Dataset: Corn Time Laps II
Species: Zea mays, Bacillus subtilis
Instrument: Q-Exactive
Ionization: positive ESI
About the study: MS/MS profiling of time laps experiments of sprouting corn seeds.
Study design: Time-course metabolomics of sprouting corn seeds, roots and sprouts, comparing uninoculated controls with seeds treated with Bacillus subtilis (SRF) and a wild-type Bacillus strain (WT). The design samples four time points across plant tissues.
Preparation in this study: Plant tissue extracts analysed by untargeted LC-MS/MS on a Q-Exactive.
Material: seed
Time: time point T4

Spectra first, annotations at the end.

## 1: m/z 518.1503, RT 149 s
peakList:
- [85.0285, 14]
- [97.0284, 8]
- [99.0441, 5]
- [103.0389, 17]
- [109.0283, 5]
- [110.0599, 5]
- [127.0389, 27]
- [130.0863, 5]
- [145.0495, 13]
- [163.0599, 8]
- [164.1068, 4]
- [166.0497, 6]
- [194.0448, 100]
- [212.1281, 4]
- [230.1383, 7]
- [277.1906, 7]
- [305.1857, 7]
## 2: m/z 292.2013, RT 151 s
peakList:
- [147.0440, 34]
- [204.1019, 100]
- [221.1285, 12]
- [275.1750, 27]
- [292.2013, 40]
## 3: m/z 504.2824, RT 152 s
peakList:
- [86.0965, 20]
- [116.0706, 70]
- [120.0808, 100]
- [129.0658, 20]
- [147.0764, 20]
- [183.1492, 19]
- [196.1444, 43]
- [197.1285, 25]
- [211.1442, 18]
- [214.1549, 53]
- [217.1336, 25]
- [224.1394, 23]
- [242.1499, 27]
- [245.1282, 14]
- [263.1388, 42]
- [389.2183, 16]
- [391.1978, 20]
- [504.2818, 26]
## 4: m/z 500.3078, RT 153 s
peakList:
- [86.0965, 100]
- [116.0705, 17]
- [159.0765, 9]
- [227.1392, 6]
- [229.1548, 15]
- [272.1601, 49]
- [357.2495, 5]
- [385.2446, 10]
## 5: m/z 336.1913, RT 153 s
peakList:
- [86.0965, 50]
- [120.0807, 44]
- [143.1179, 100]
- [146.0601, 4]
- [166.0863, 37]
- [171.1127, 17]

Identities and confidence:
1 (518.1503): Ion C21H28NO14+, likely [M+H]+ of C21H27NO14; structure open. Class: Saccharolipids.
Possible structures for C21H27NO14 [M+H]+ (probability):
- COc1ccc2c(c1)OC(OC1OC(COC(=O)CC(C)(O)CC(=O)O)C(O)C(O)C1O)C(=O)N2O (in silico) (12%)
- something else (88%)
Peak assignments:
- 85.0285 C4H5O2+
- 97.0284 C5H5O2+
- 99.0441 C5H7O2+
- 103.0389 C4H7O3+
- 109.0283 C6H5O2+
- 110.0599 C6H8NO+
- 127.0389 C6H7O3+
- 130.0863 C6H12NO2+
- 145.0495 C6H9O4+
- 163.0599 C6H11O5+
- 164.1068 C10H14NO+
- 166.0497 C8H8NO3+
- 194.0448 C9H8NO4+
- 212.1281 C11H18NO3+
- 230.1383 C11H20NO4+
2 (292.2013): The ion is C16H26N3O2+.
Peak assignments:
- 147.0440 C9H7O2+ (C7H19N3 lost)
- 204.1019 C12H14NO2+ (C4H12N2 lost)
- 221.1285 C12H17N2O2+ (C4H9N lost)
- 275.1750 C16H23N2O2+ (NH3 lost)
- 292.2013 C16H26N3O2+ (precursor)
3 (504.2824): Ion C25H38N5O6+, likely [M+H]+ of C25H37N5O6; structure open.
Possible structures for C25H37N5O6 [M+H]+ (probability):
- CC(C)CC(NC(=O)C(N)CCC(N)=O)C(=O)NC(Cc1ccccc1)C(=O)N1CCCC1C(=O)O (in silico) (7%)
- CCC(C)C(NC(=O)C(N)CCC(N)=O)C(=O)NC(Cc1ccccc1)C(=O)N1CCCC1C(=O)O (in silico) (3%)
- something else (90%)
Peak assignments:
- 86.0965 C5H12N+
- 116.0706 C5H10NO2+
- 120.0808 C8H10N+
- 129.0658 C5H9N2O2+
- 147.0764 C5H11N2O3+
- 183.1492 C10H19N2O+
- 196.1444 C10H18N3O+
- 197.1285 C10H17N2O2+
- 211.1442 C11H19N2O2+
- 214.1549 C10H20N3O2+
- 217.1336 C13H17N2O+
- 224.1394 C11H18N3O2+
- 242.1499 C11H20N3O3+
- 245.1282 C14H17N2O2+
- 263.1388 C14H19N2O3+
- 389.2183 C20H29N4O4+ (C5H9NO2 lost)
- 391.1978 C19H27N4O5+ (C6H11NO lost)
- 504.2818 C25H38N5O6+ (precursor)
4 (500.3078): Ion C23H42N5O7+, likely [M+H]+ of C23H41N5O7; structure open.
Peak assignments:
- 86.0965 C5H12N+
- 116.0705 C5H10NO2+
- 159.0765 C6H11N2O3+
- 227.1392 C11H19N2O3+
- 229.1548 C11H21N2O3+
- 272.1601 C12H22N3O4+
- 357.2495 C17H33N4O4+ (C6H9NO3 lost)
- 385.2446 C18H33N4O5+ (C5H9NO2 lost)
5 (336.1913): Ion C17H26N3O4+, likely [M+H]+ of C17H25N3O4; structure open.
Possible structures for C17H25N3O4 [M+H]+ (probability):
- Gly-Leu-Phe, CC(C)CC(NC(=O)CN)C(=O)NC(Cc1ccccc1)C(=O)O (20%)
- Leu-Gly-Phe, CC(C)CC(N)C(=O)NCC(=O)NC(Cc1ccccc1)C(=O)O (5%)
- Val-Ala-Phe, CC(NC(=O)C(N)C(C)C)C(=O)NC(Cc1ccccc1)C(=O)O (4%)
- something else (71%)
Peak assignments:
- 86.0965 C5H12N+
- 120.0807 C8H10N+
- 143.1179 C7H15N2O+ (C10H11NO3 lost)
- 146.0601 C9H8NO+ (C8H18N2O3 lost)
- 166.0863 C9H12NO2+ (C8H14N2O2 lost)
- 171.1127 C8H15N2O2+ (C9H11NO2 lost)
